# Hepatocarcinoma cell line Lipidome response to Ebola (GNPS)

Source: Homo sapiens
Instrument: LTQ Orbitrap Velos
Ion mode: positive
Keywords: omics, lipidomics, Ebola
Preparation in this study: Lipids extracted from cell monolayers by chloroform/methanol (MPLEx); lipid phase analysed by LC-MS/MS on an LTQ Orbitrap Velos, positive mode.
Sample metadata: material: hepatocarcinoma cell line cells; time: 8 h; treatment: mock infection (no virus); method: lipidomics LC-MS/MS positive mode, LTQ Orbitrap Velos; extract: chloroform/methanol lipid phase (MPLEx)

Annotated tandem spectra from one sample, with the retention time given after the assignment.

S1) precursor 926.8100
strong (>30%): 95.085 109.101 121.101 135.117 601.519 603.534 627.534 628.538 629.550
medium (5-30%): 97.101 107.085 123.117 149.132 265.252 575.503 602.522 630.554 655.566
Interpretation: Level 3: TG 56:5 | C59H104O6 | [M+NH4]+. Elutes at 27.8 min.

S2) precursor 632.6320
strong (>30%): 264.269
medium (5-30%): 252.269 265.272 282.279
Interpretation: The ion is C42H82NO2+. Class: Sphingolipids. Confidence 1.00. Elutes at 25.4 min.

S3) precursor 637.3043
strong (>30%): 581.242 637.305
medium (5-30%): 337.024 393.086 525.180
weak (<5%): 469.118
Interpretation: Level 4: C29H48O15 | [M+H]+. Elutes at 9.9 min.

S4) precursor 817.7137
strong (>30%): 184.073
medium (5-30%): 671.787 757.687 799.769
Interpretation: Lipid: SM 42:0;O2 (C47H97N2O6P, [M+H]+). Elutes at 24.9 min.

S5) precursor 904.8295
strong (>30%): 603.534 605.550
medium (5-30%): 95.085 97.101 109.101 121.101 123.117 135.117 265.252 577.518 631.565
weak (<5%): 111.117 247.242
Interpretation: Lipid: TG 54:2 (C57H106O6, [M+NH4]+). Only the total of carbons and double bonds is known. Elutes at 28.8 min.

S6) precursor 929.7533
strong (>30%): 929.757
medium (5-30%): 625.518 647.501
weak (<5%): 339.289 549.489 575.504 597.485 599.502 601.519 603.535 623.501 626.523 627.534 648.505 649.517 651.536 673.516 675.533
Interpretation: C59H102NaO6+; most likely C59H102O6 as [M+Na]+. No structure assigned. Class: Glycerolipids. Confidence 0.94. Elutes at 27.7 min.

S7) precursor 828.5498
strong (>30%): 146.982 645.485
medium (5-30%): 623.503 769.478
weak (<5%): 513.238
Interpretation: C46H80NNaO8P+; most likely C46H80NO8P as [M+Na]+. No structure assigned. Confidence 0.98. Elutes at 18.5 min.

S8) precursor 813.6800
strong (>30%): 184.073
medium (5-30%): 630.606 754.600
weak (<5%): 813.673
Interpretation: sphingomyelin; SM 42:2;O2; C47H93N2O6P; [M+H]+. Elutes at 23.8 min.

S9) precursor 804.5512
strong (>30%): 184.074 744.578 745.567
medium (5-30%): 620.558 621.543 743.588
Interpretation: phosphatidylcholine; PC 38:7; C46H78NO8P; [M+H]+. Elutes at 17.0 min.

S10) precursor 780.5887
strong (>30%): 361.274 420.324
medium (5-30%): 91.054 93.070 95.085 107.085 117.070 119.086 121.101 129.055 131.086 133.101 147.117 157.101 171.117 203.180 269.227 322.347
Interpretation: The ion is C45H83NO7P+. Class: Glycerophospholipids. Confidence 1.00. Elutes at 23.2 min.

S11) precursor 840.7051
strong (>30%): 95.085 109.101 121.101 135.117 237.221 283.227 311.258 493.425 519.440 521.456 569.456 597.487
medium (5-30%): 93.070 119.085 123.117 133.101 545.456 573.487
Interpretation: triacylglycerol; TG 50:6; C53H90O6; [M+NH4]+. Elutes at 26.2 min.
